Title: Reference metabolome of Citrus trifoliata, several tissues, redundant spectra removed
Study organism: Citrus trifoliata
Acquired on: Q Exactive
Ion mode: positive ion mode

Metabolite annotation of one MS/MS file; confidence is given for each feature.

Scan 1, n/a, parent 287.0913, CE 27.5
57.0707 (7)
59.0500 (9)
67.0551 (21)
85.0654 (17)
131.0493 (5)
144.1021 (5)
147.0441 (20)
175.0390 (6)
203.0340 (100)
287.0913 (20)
Likely formula C16H14O5 ([M+H]+, ion C16H15O5+). Class: Coumarins and derivatives. (p = 0.94).
Structure candidates, most likely first: Heraclenin, CC1(C)OC1COc1c2occc2cc2ccc(=O)oc12 as [M+H]+ (0.27); HY-N3480, C=C(C)C(O)COc1c2occc2cc2ccc(=O)oc12 as [M+H]+ (0.07); Heraclenol, CC(C)(O)C(O)COc1c2occc2cc2ccc(=O)oc12 as [M+H-H2O]+ (0.05); something else (0.61)
Annotated peaks: 287.0913 C16H15O5+ (precursor); 203.0340 C11H7O4+ (C5H8O lost); 175.0390 C10H7O3+ (C6H8O2 lost); 147.0441 C9H7O2+ (C7H8O3 lost); 131.0493 C9H7O+ (C7H8O4 lost); 85.0654 C5H9O+; 67.0551 C5H7+; 59.0500 C3H7O+; 57.0707 C4H9+

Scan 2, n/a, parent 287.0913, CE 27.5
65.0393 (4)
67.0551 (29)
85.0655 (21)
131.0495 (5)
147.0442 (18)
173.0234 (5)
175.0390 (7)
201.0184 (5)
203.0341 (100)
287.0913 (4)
Likely formula C16H14O5 ([M+H]+, ion C16H15O5+). Class: Coumarins and derivatives. (p = 0.96).
Structure candidates, most likely first: Heraclenin, CC1(C)OC1COc1c2occc2cc2ccc(=O)oc12 as [M+H]+ (0.27); HY-N3480, C=C(C)C(O)COc1c2occc2cc2ccc(=O)oc12 as [M+H]+ (0.07); Heraclenol, CC(C)(O)C(O)COc1c2occc2cc2ccc(=O)oc12 as [M+H-H2O]+ (0.05); something else (0.61)
Annotated peaks: 287.0913 C16H15O5+ (precursor); 203.0341 C11H7O4+ (C5H8O lost); 175.0390 C10H7O3+ (C6H8O2 lost); 147.0442 C9H7O2+ (C7H8O3 lost); 131.0495 C9H7O+ (C7H8O4 lost); 85.0655 C5H9O+; 67.0551 C5H7+; 65.0393 C5H5+

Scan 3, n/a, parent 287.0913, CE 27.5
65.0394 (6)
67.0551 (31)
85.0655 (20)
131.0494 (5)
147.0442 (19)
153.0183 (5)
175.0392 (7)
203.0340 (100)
Likely formula C16H14O5 ([M+H]+, ion C16H15O5+). Class: Coumarins and derivatives. (p = 0.95).
Structure candidates, most likely first: Heraclenin, CC1(C)OC1COc1c2occc2cc2ccc(=O)oc12 as [M+H]+ (0.27); HY-N3480, C=C(C)C(O)COc1c2occc2cc2ccc(=O)oc12 as [M+H]+ (0.07); Heraclenol, CC(C)(O)C(O)COc1c2occc2cc2ccc(=O)oc12 as [M+H-H2O]+ (0.05); something else (0.61)
Annotated peaks: 203.0340 C11H7O4+ (C5H8O lost); 175.0392 C10H7O3+ (C6H8O2 lost); 153.0183 C7H5O4+ (C9H10O lost); 147.0442 C9H7O2+ (C7H8O3 lost); 131.0494 C9H7O+ (C7H8O4 lost); 85.0655 C5H9O+; 67.0551 C5H7+; 65.0394 C5H5+

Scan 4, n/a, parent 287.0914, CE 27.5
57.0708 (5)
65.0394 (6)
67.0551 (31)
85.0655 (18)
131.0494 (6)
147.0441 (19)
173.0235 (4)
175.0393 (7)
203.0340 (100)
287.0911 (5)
Likely formula C16H14O5 ([M+H]+, ion C16H15O5+). Class: Coumarins and derivatives. (p = 0.93).
Structure candidates, most likely first: Heraclenin, CC1(C)OC1COc1c2occc2cc2ccc(=O)oc12 as [M+H]+ (0.27); HY-N3480, C=C(C)C(O)COc1c2occc2cc2ccc(=O)oc12 as [M+H]+ (0.07); Heraclenol, CC(C)(O)C(O)COc1c2occc2cc2ccc(=O)oc12 as [M+H-H2O]+ (0.05); something else (0.61)
Annotated peaks: 287.0911 C16H15O5+ (precursor); 203.0340 C11H7O4+ (C5H8O lost); 175.0393 C10H7O3+ (C6H8O2 lost); 147.0441 C9H7O2+ (C7H8O3 lost); 131.0494 C9H7O+ (C7H8O4 lost); 85.0655 C5H9O+; 67.0551 C5H7+; 65.0394 C5H5+; 57.0708 C4H9+

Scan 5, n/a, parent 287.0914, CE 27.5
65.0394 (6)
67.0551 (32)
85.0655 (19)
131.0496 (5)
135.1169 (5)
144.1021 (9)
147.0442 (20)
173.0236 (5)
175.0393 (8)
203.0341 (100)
Likely formula C16H14O5 ([M+H]+, ion C16H15O5+). Class: Coumarins and derivatives. (p = 0.93).
Structure candidates, most likely first: Heraclenin, CC1(C)OC1COc1c2occc2cc2ccc(=O)oc12 as [M+H]+ (0.27); HY-N3480, C=C(C)C(O)COc1c2occc2cc2ccc(=O)oc12 as [M+H]+ (0.07); Heraclenol, CC(C)(O)C(O)COc1c2occc2cc2ccc(=O)oc12 as [M+H-H2O]+ (0.05); something else (0.61)
Annotated peaks: 203.0341 C11H7O4+ (C5H8O lost); 175.0393 C10H7O3+ (C6H8O2 lost); 147.0442 C9H7O2+ (C7H8O3 lost); 131.0496 C9H7O+ (C7H8O4 lost); 85.0655 C5H9O+; 67.0551 C5H7+; 65.0394 C5H5+

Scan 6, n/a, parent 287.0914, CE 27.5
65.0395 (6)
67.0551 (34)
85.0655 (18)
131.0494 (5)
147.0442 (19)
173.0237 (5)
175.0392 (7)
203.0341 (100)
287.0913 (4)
Likely formula C16H14O5 ([M+H]+, ion C16H15O5+). Class: Coumarins and derivatives. (p = 0.95).
Structure candidates, most likely first: Heraclenin, CC1(C)OC1COc1c2occc2cc2ccc(=O)oc12 as [M+H]+ (0.27); HY-N3480, C=C(C)C(O)COc1c2occc2cc2ccc(=O)oc12 as [M+H]+ (0.07); Heraclenol, CC(C)(O)C(O)COc1c2occc2cc2ccc(=O)oc12 as [M+H-H2O]+ (0.05); something else (0.61)
Annotated peaks: 287.0913 C16H15O5+ (precursor); 203.0341 C11H7O4+ (C5H8O lost); 175.0392 C10H7O3+ (C6H8O2 lost); 147.0442 C9H7O2+ (C7H8O3 lost); 131.0494 C9H7O+ (C7H8O4 lost); 85.0655 C5H9O+; 67.0551 C5H7+; 65.0395 C5H5+

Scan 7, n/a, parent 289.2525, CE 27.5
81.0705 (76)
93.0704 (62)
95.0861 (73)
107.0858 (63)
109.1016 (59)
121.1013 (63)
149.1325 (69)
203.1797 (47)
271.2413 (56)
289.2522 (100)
The ion is C20H33O+. (p = 1.00).
Annotated peaks: 289.2522 C20H33O+ (precursor); 203.1797 C15H23+ (C5H10O lost); 149.1325 C11H17+ (C9H16O lost); 121.1013 C9H13+ (C11H20O lost); 109.1016 C8H13+ (C12H20O lost); 107.0858 C8H11+ (C12H22O lost); 95.0861 C7H11+ (C13H22O lost); 93.0704 C7H9+ (C13H24O lost); 81.0705 C6H9+

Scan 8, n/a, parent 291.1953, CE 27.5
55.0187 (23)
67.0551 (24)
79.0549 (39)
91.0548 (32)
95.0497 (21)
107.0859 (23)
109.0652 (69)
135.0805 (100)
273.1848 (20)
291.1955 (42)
The ion is C18H27O3+. (p = 1.00).
Annotated peaks: 291.1955 C18H27O3+ (precursor); 273.1848 C18H25O2+ (H2O lost); 135.0805 C9H11O+ (C9H16O2 lost); 109.0652 C7H9O+ (C11H18O2 lost); 107.0859 C8H11+ (C10H16O3 lost); 95.0497 C6H7O+ (C12H20O2 lost); 91.0548 C7H7+; 79.0549 C6H7+; 67.0551 C5H7+; 55.0187 C3H3O+

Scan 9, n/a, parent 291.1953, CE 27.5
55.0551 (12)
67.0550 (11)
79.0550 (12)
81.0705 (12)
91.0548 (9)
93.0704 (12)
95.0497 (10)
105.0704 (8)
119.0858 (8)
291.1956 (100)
The ion is C18H27O3+. (p = 1.00).
Annotated peaks: 291.1956 C18H27O3+ (precursor); 119.0858 C9H11+ (C9H16O3 lost); 105.0704 C8H9+ (C10H18O3 lost); 95.0497 C6H7O+ (C12H20O2 lost); 93.0704 C7H9+ (C11H18O3 lost); 91.0548 C7H7+; 81.0705 C6H9+; 79.0550 C6H7+; 67.0550 C5H7+; 55.0551 C4H7+

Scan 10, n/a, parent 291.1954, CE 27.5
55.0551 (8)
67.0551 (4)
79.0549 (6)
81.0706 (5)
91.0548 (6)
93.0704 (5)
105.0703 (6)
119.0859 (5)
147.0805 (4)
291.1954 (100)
The ion is C18H27O3+. (p = 1.00).
Annotated peaks: 291.1954 C18H27O3+ (precursor); 147.0805 C10H11O+ (C8H16O2 lost); 119.0859 C9H11+ (C9H16O3 lost); 105.0703 C8H9+ (C10H18O3 lost); 93.0704 C7H9+ (C11H18O3 lost); 91.0548 C7H7+; 81.0706 C6H9+; 79.0549 C6H7+; 67.0551 C5H7+; 55.0551 C4H7+

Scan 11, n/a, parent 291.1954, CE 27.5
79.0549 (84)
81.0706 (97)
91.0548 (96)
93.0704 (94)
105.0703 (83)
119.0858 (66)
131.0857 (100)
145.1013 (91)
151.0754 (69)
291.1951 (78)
The ion is C18H27O3+. (p = 1.00).
Annotated peaks: 291.1951 C18H27O3+ (precursor); 151.0754 C9H11O2+ (C9H16O lost); 145.1013 C11H13+ (C7H14O3 lost); 131.0857 C10H11+ (C8H16O3 lost); 119.0858 C9H11+ (C9H16O3 lost); 105.0703 C8H9+ (C10H18O3 lost); 93.0704 C7H9+ (C11H18O3 lost); 91.0548 C7H7+; 81.0706 C6H9+; 79.0549 C6H7+

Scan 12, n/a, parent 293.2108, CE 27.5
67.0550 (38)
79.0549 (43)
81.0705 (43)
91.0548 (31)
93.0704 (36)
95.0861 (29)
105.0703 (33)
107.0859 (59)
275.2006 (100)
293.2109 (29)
The ion is C18H29O3+. (p = 1.00).
Annotated peaks: 293.2109 C18H29O3+ (precursor); 275.2006 C18H27O2+ (H2O lost); 107.0859 C8H11+ (C10H18O3 lost); 105.0703 C8H9+ (C10H20O3 lost); 95.0861 C7H11+ (C11H18O3 lost); 93.0704 C7H9+; 91.0548 C7H7+; 81.0705 C6H9+; 79.0549 C6H7+; 67.0550 C5H7+

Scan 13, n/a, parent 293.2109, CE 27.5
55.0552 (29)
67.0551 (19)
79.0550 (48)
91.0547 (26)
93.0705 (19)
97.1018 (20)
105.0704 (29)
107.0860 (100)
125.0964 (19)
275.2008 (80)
The ion is C18H29O3+. (p = 0.99).
Annotated peaks: 275.2008 C18H27O2+ (H2O lost); 125.0964 C8H13O+ (C10H16O2 lost); 107.0860 C8H11+ (C10H18O3 lost); 105.0704 C8H9+ (C10H20O3 lost); 97.1018 C7H13+ (C11H16O3 lost); 93.0705 C7H9+; 91.0547 C7H7+; 79.0550 C6H7+; 67.0551 C5H7+; 55.0552 C4H7+

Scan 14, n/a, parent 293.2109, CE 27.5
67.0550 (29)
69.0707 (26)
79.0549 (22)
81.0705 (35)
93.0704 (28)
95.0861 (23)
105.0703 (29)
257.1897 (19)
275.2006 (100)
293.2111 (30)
Likely formula C18H28O3 ([M+H]+, ion C18H29O3+). (p = 0.82).
Annotated peaks: 293.2111 C18H29O3+ (precursor); 275.2006 C18H27O2+ (H2O lost); 257.1897 C18H25O+ (2 H2O lost); 105.0703 C8H9+ (C10H20O3 lost); 95.0861 C7H11+ (C11H18O3 lost); 93.0704 C7H9+; 81.0705 C6H9+; 79.0549 C6H7+; 69.0707 C5H9+; 67.0550 C5H7+

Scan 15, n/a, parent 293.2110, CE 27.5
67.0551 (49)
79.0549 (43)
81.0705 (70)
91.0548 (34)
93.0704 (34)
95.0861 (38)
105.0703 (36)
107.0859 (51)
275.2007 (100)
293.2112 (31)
The ion is C18H29O3+. Class: Fatty Acyls. (p = 1.00).
Annotated peaks: 293.2112 C18H29O3+ (precursor); 275.2007 C18H27O2+ (H2O lost); 107.0859 C8H11+ (C10H18O3 lost); 105.0703 C8H9+ (C10H20O3 lost); 95.0861 C7H11+ (C11H18O3 lost); 93.0704 C7H9+; 91.0548 C7H7+; 81.0705 C6H9+; 79.0549 C6H7+; 67.0551 C5H7+

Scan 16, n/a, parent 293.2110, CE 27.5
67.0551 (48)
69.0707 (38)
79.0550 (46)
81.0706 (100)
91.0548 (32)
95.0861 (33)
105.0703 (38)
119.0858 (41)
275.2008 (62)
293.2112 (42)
The ion is C18H29O3+. Class: Fatty Acyls. (p = 1.00).
Annotated peaks: 293.2112 C18H29O3+ (precursor); 275.2008 C18H27O2+ (H2O lost); 119.0858 C9H11+ (C9H18O3 lost); 105.0703 C8H9+ (C10H20O3 lost); 95.0861 C7H11+ (C11H18O3 lost); 91.0548 C7H7+; 81.0706 C6H9+; 79.0550 C6H7+; 69.0707 C5H9+; 67.0551 C5H7+

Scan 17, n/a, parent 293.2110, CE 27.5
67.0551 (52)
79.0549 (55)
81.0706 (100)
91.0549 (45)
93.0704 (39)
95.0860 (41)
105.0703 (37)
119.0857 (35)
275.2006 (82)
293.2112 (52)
The ion is C18H29O3+. (p = 1.00).
Annotated peaks: 293.2112 C18H29O3+ (precursor); 275.2006 C18H27O2+ (H2O lost); 119.0857 C9H11+ (C9H18O3 lost); 105.0703 C8H9+ (C10H20O3 lost); 95.0860 C7H11+ (C11H18O3 lost); 93.0704 C7H9+; 91.0549 C7H7+; 81.0706 C6H9+; 79.0549 C6H7+; 67.0551 C5H7+

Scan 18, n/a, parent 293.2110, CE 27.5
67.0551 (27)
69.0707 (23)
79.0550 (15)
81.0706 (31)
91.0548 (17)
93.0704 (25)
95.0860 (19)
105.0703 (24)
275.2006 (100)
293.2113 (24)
Likely formula C18H28O3 ([M+H]+, ion C18H29O3+). Class: Fatty Acyls. (p = 0.82).
Annotated peaks: 293.2113 C18H29O3+ (precursor); 275.2006 C18H27O2+ (H2O lost); 105.0703 C8H9+ (C10H20O3 lost); 95.0860 C7H11+ (C11H18O3 lost); 93.0704 C7H9+; 91.0548 C7H7+; 81.0706 C6H9+; 79.0550 C6H7+; 69.0707 C5H9+; 67.0551 C5H7+

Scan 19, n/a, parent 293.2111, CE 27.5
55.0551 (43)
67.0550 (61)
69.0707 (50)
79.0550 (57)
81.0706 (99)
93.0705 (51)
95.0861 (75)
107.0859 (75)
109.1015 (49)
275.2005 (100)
The ion is C18H29O3+. Class: Fatty Acyls. (p = 1.00).
Annotated peaks: 275.2005 C18H27O2+ (H2O lost); 109.1015 C8H13+ (C10H16O3 lost); 107.0859 C8H11+ (C10H18O3 lost); 95.0861 C7H11+ (C11H18O3 lost); 93.0705 C7H9+; 81.0706 C6H9+; 79.0550 C6H7+; 69.0707 C5H9+; 67.0550 C5H7+; 55.0551 C4H7+

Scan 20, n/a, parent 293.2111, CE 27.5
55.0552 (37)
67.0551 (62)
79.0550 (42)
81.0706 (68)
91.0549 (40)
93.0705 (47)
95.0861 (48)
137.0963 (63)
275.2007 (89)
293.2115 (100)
The ion is C18H29O3+. Class: Fatty Acyls. (p = 1.00).
Annotated peaks: 293.2115 C18H29O3+ (precursor); 275.2007 C18H27O2+ (H2O lost); 137.0963 C9H13O+ (C9H16O2 lost); 95.0861 C7H11+ (C11H18O3 lost); 93.0705 C7H9+; 91.0549 C7H7+; 81.0706 C6H9+; 79.0550 C6H7+; 67.0551 C5H7+; 55.0552 C4H7+

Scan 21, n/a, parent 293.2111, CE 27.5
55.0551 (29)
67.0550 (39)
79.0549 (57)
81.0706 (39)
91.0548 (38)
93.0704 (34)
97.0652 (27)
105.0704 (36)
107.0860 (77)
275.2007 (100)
The ion is C18H29O3+. Class: Fatty Acyls. (p = 1.00).
Annotated peaks: 275.2007 C18H27O2+ (H2O lost); 107.0860 C8H11+ (C10H18O3 lost); 105.0704 C8H9+ (C10H20O3 lost); 97.0652 C6H9O+ (C12H20O2 lost); 93.0704 C7H9+; 91.0548 C7H7+; 81.0706 C6H9+; 79.0549 C6H7+; 67.0550 C5H7+; 55.0551 C4H7+

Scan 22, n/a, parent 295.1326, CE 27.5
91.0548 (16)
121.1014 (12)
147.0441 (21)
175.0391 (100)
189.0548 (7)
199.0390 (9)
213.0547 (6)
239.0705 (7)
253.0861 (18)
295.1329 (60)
The ion is C19H19O3+. (p = 1.00).
Annotated peaks: 295.1329 C19H19O3+ (precursor); 253.0861 C16H13O3+ (C3H6 lost); 239.0705 C15H11O3+ (C4H8 lost); 213.0547 C13H9O3+ (C6H10 lost); 199.0390 C12H7O3+ (C7H12 lost); 189.0548 C11H9O3+ (C8H10 lost); 175.0391 C10H7O3+ (C9H12 lost); 147.0441 C9H7O2+ (C10H12O lost); 121.1014 C9H13+ (C10H6O3 lost); 91.0548 C7H7+

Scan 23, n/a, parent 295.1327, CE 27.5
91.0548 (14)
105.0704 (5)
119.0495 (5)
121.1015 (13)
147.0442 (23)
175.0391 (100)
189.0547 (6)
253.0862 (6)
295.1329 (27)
The ion is C19H19O3+. (p = 1.00).
Annotated peaks: 295.1329 C19H19O3+ (precursor); 253.0862 C16H13O3+ (C3H6 lost); 189.0547 C11H9O3+ (C8H10 lost); 175.0391 C10H7O3+ (C9H12 lost); 147.0442 C9H7O2+ (C10H12O lost); 121.1015 C9H13+ (C10H6O3 lost); 119.0495 C8H7O+ (C11H12O2 lost); 105.0704 C8H9+ (C11H10O3 lost); 91.0548 C7H7+

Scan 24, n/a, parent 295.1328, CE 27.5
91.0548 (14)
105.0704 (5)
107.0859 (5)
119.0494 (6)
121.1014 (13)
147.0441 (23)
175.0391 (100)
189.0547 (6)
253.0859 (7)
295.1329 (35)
The ion is C19H19O3+. (p = 1.00).
Annotated peaks: 295.1329 C19H19O3+ (precursor); 253.0859 C16H13O3+ (C3H6 lost); 189.0547 C11H9O3+ (C8H10 lost); 175.0391 C10H7O3+ (C9H12 lost); 147.0441 C9H7O2+ (C10H12O lost); 121.1014 C9H13+ (C10H6O3 lost); 119.0494 C8H7O+ (C11H12O2 lost); 107.0859 C8H11+ (C11H8O3 lost); 105.0704 C8H9+ (C11H10O3 lost); 91.0548 C7H7+

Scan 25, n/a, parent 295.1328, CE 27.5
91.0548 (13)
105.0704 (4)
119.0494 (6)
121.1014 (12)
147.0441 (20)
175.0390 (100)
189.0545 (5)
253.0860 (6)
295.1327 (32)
The ion is C19H19O3+. (p = 1.00).
Annotated peaks: 295.1327 C19H19O3+ (precursor); 253.0860 C16H13O3+ (C3H6 lost); 189.0545 C11H9O3+ (C8H10 lost); 175.0390 C10H7O3+ (C9H12 lost); 147.0441 C9H7O2+ (C10H12O lost); 121.1014 C9H13+ (C10H6O3 lost); 119.0494 C8H7O+ (C11H12O2 lost); 105.0704 C8H9+ (C11H10O3 lost); 91.0548 C7H7+

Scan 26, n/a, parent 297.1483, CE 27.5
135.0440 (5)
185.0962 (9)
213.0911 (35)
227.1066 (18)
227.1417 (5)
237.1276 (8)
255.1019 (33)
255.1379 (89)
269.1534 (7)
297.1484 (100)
The ion is C19H21O3+. (p = 1.00).
Annotated peaks: 297.1484 C19H21O3+ (precursor); 269.1534 C18H21O2+ (CO lost); 255.1379 C17H19O2+ (C2H2O lost); 255.1019 C16H15O3+ (C3H6 lost); 237.1276 C17H17O+ (C2H4O2 lost); 227.1066 C15H15O2+ (C4H6O lost); 213.0911 C14H13O2+ (C5H8O lost); 185.0962 C13H13O+ (C6H8O2 lost); 135.0440 C8H7O2+ (C11H14O lost)

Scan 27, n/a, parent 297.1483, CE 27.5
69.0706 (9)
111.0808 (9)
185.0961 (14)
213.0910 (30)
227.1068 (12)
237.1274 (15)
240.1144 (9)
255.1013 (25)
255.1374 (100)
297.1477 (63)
The ion is C19H21O3+. (p = 1.00).
Annotated peaks: 297.1477 C19H21O3+ (precursor); 255.1374 C17H19O2+ (C2H2O lost); 255.1013 C16H15O3+ (C3H6 lost); 237.1274 C17H17O+ (C2H4O2 lost); 227.1068 C15H15O2+ (C4H6O lost); 213.0910 C14H13O2+ (C5H8O lost); 185.0961 C13H13O+ (C6H8O2 lost); 111.0808 C7H11O+ (C12H10O2 lost); 69.0706 C5H9+

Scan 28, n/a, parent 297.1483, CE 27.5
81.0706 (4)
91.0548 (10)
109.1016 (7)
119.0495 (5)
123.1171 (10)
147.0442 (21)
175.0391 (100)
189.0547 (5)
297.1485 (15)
The ion is C19H21O3+. (p = 1.00).
Annotated peaks: 297.1485 C19H21O3+ (precursor); 189.0547 C11H9O3+ (C8H12 lost); 175.0391 C10H7O3+ (C9H14 lost); 147.0442 C9H7O2+ (C10H14O lost); 123.1171 C9H15+ (C10H6O3 lost); 119.0495 C8H7O+ (C11H14O2 lost); 109.1016 C8H13+ (C11H8O3 lost); 91.0548 C7H7+; 81.0706 C6H9+

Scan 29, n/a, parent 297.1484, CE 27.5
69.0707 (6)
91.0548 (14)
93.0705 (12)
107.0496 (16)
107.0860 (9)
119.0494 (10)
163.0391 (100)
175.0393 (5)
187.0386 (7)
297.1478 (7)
The ion is C19H21O3+. Class: Prenol lipids. (p = 1.00).
Structure candidates for C19H22O4 [M+H-H2O]+, most likely first: Anisocoumarin h, CC(C)=CC(O)CC(C)=CCOc1ccc2ccc(=O)oc2c1 (0.27); 7-(4-hydroxy-3,7-dimethylocta-2,6-dienoxy)chromen-2-one, CC(C)=CCC(O)C(C)=CCOc1ccc2ccc(=O)oc2c1 (0.19); CC(C)=CCCC(=CCOc1ccc2ccc(=O)oc2c1)CO (in silico) (0.09); C=C(C)C(O)CCC(C)=CCOc1ccc2ccc(=O)oc2c1 (0.04); CC(=CCOc1ccc2ccc(=O)oc2c1)CC=CC(C)(C)O (0.04); something else (0.37)
Annotated peaks: 297.1478 C19H21O3+ (precursor); 187.0386 C11H7O3+ (C8H14 lost); 175.0393 C10H7O3+ (C9H14 lost); 163.0391 C9H7O3+ (C10H14 lost); 119.0494 C8H7O+ (C11H14O2 lost); 107.0860 C8H11+ (C11H10O3 lost); 107.0496 C7H7O+ (C12H14O2 lost); 93.0705 C7H9+; 91.0548 C7H7+; 69.0707 C5H9+

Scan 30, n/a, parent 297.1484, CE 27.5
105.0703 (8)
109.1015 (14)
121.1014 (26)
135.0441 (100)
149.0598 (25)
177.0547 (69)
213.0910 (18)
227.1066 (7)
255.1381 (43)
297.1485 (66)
The ion is C19H21O3+. (p = 0.98).
Annotated peaks: 297.1485 C19H21O3+ (precursor); 255.1381 C17H19O2+ (C2H2O lost); 227.1066 C15H15O2+ (C4H6O lost); 213.0910 C14H13O2+ (C5H8O lost); 177.0547 C10H9O3+ (C9H12 lost); 149.0598 C9H9O2+ (C10H12O lost); 135.0441 C8H7O2+ (C11H14O lost); 121.1014 C9H13+ (C10H8O3 lost); 109.1015 C8H13+ (C11H8O3 lost); 105.0703 C8H9+ (C11H12O3 lost)

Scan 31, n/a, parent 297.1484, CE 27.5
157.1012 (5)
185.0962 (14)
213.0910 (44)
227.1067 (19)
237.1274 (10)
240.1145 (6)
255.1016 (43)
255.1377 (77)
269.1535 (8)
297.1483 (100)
The ion is C19H21O3+. (p = 1.00).
Annotated peaks: 297.1483 C19H21O3+ (precursor); 269.1535 C18H21O2+ (CO lost); 255.1377 C17H19O2+ (C2H2O lost); 255.1016 C16H15O3+ (C3H6 lost); 237.1274 C17H17O+ (C2H4O2 lost); 227.1067 C15H15O2+ (C4H6O lost); 213.0910 C14H13O2+ (C5H8O lost); 185.0962 C13H13O+ (C6H8O2 lost); 157.1012 C12H13+ (C7H8O3 lost)

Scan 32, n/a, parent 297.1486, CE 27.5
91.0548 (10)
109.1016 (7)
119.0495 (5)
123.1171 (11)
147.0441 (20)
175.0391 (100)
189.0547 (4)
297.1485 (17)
The ion is C19H21O3+. (p = 1.00).
Annotated peaks: 297.1485 C19H21O3+ (precursor); 189.0547 C11H9O3+ (C8H12 lost); 175.0391 C10H7O3+ (C9H14 lost); 147.0441 C9H7O2+ (C10H14O lost); 123.1171 C9H15+ (C10H6O3 lost); 119.0495 C8H7O+ (C11H14O2 lost); 109.1016 C8H13+ (C11H8O3 lost); 91.0548 C7H7+

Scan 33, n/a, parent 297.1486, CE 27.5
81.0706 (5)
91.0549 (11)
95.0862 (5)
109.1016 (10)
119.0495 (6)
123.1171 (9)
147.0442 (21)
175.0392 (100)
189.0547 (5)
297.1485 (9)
The ion is C19H21O3+. (p = 1.00).
Annotated peaks: 297.1485 C19H21O3+ (precursor); 189.0547 C11H9O3+ (C8H12 lost); 175.0392 C10H7O3+ (C9H14 lost); 147.0442 C9H7O2+ (C10H14O lost); 123.1171 C9H15+ (C10H6O3 lost); 119.0495 C8H7O+ (C11H14O2 lost); 109.1016 C8H13+ (C11H8O3 lost); 95.0862 C7H11+; 91.0549 C7H7+; 81.0706 C6H9+

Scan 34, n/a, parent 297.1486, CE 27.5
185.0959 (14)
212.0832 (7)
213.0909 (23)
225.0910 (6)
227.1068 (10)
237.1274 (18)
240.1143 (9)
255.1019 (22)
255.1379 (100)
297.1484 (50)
The ion is C19H21O3+. (p = 1.00).
Annotated peaks: 297.1484 C19H21O3+ (precursor); 255.1379 C17H19O2+ (C2H2O lost); 255.1019 C16H15O3+ (C3H6 lost); 237.1274 C17H17O+ (C2H4O2 lost); 227.1068 C15H15O2+ (C4H6O lost); 225.0910 C15H13O2+ (C4H8O lost); 213.0909 C14H13O2+ (C5H8O lost); 185.0959 C13H13O+ (C6H8O2 lost)

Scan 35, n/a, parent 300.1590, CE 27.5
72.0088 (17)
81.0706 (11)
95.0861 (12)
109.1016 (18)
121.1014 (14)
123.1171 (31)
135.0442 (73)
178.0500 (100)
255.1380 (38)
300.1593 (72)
Likely formula C18H21NO3 ([M+H]+, ion C18H22NO3+). (p = 0.82).
Annotated peaks: 300.1593 C18H22NO3+ (precursor); 255.1380 C17H19O2+ (CH3NO lost); 178.0500 C9H8NO3+ (C9H14 lost); 135.0442 C8H7O2+ (C10H15NO lost); 123.1171 C9H15+ (C9H7NO3 lost); 121.1014 C9H13+ (C9H9NO3 lost); 109.1016 C8H13+ (C10H9NO3 lost); 95.0861 C7H11+; 81.0706 C6H9+; 72.0088 C2H2NO2+

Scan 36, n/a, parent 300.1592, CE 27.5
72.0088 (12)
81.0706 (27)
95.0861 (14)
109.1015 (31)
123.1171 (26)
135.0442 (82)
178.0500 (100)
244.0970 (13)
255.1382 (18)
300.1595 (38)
Likely formula C18H21NO3 ([M+H]+, ion C18H22NO3+). (p = 0.82).
Annotated peaks: 300.1595 C18H22NO3+ (precursor); 255.1382 C17H19O2+ (CH3NO lost); 244.0970 C14H14NO3+ (C4H8 lost); 178.0500 C9H8NO3+ (C9H14 lost); 135.0442 C8H7O2+ (C10H15NO lost); 123.1171 C9H15+ (C9H7NO3 lost); 109.1015 C8H13+ (C10H9NO3 lost); 95.0861 C7H11+; 81.0706 C6H9+; 72.0088 C2H2NO2+

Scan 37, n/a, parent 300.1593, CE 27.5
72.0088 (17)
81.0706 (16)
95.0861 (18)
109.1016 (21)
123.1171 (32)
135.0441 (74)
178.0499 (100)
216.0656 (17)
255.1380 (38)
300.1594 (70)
Likely formula C18H21NO3 ([M+H]+, ion C18H22NO3+). (p = 0.82).
Annotated peaks: 300.1594 C18H22NO3+ (precursor); 255.1380 C17H19O2+ (CH3NO lost); 216.0656 C12H10NO3+ (C6H12 lost); 178.0499 C9H8NO3+ (C9H14 lost); 135.0441 C8H7O2+ (C10H15NO lost); 123.1171 C9H15+ (C9H7NO3 lost); 109.1016 C8H13+ (C10H9NO3 lost); 95.0861 C7H11+; 81.0706 C6H9+; 72.0088 C2H2NO2+

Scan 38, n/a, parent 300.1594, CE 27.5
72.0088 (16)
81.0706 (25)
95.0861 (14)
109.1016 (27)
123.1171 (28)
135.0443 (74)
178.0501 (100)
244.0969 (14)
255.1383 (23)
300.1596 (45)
Likely formula C18H21NO3 ([M+H]+, ion C18H22NO3+). (p = 0.82).
Annotated peaks: 300.1596 C18H22NO3+ (precursor); 255.1383 C17H19O2+ (CH3NO lost); 244.0969 C14H14NO3+ (C4H8 lost); 178.0501 C9H8NO3+ (C9H14 lost); 135.0443 C8H7O2+ (C10H15NO lost); 123.1171 C9H15+ (C9H7NO3 lost); 109.1016 C8H13+ (C10H9NO3 lost); 95.0861 C7H11+; 81.0706 C6H9+; 72.0088 C2H2NO2+
